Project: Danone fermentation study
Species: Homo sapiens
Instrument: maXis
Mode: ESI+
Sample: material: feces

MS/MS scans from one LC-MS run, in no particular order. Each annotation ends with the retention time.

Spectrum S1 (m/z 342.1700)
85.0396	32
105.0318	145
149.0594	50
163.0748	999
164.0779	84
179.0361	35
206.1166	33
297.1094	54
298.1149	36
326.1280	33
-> The ion is C20H24NO4+. Confidence 0.97. tR 2.35 min.
Annotated peaks: m/z 297.1094 C18H17O4+ (loss of C2H7N); m/z 163.0748 C10H11O2+; m/z 149.0594 C9H9O2+

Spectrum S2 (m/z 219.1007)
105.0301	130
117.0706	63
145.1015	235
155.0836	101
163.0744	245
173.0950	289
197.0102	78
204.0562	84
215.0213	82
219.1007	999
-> The ion is C13H15O3+. Confidence 1.00. tR 3.48 min.
Annotated peaks: m/z 219.1007 C13H15O3+ (precursor); m/z 173.0950 C12H13O+ (loss of CH2O2); m/z 163.0744 C10H11O2+ (loss of C3H4O); m/z 145.1015 C11H13+ (loss of C2H2O3)

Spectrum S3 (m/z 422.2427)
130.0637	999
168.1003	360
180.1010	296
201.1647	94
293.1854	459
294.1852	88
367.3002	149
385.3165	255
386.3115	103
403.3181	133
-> C25H32N3O3+; most likely C25H31N3O3 as [M+H]+. No structure assigned. Confidence 0.91. tR 4.42 min.
Annotated peaks: m/z 294.1852 C20H24NO+; m/z 293.1854 C16H25N2O3+; m/z 180.1010 C10H14NO2+; m/z 168.1003 C9H14NO2+; m/z 130.0637 C9H8N+

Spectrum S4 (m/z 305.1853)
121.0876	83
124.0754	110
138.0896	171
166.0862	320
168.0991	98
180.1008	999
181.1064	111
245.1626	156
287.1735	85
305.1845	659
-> The ion is C17H25N2O3+. Confidence 0.98. tR 3.10 min.
Annotated peaks: m/z 305.1845 C17H25N2O3+ (precursor); m/z 287.1735 C17H23N2O2+ (loss of H2O); m/z 245.1626 C15H21N2O+ (loss of C2H4O2); m/z 180.1008 C10H14NO2+; m/z 166.0862 C9H12NO2+; m/z 138.0896 C8H12NO+; m/z 124.0754 C7H10NO+

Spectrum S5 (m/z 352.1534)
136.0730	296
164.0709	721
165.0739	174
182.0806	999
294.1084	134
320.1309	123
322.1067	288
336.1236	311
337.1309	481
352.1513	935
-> The ion is C21H22NO4+. Confidence 0.96. tR 3.36 min.
Annotated peaks: m/z 352.1513 C21H22NO4+ (precursor); m/z 337.1309 C20H19NO4+•; m/z 322.1067 C19H16NO4+ (loss of C2H6); m/z 182.0806 C9H12NO3+

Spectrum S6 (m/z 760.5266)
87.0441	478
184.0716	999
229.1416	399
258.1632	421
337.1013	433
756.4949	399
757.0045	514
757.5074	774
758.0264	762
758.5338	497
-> Level 3: PC O-36:8 | C44H74NO7P | [M+H]+. Only the total of carbons and double bonds is known. tR 8.68 min.
Annotated peaks: m/z 229.1416 C12H21O4+; m/z 184.0716 C5H15NO4P+; m/z 87.0441 C4H7O2+

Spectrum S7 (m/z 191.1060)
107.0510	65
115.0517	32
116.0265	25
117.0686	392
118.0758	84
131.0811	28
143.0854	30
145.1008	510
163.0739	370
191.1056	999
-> The ion is C12H15O2+. May be an in-source fragment. Confidence 1.00. tR 3.47 min.
Annotated peaks: m/z 191.1056 C12H15O2+ (precursor); m/z 163.0739 C10H11O2+ (loss of C2H4); m/z 145.1008 C11H13+ (loss of CH2O2); m/z 143.0854 C11H11+ (loss of CH4O2); m/z 117.0686 C9H9+ (loss of C3H6O2)
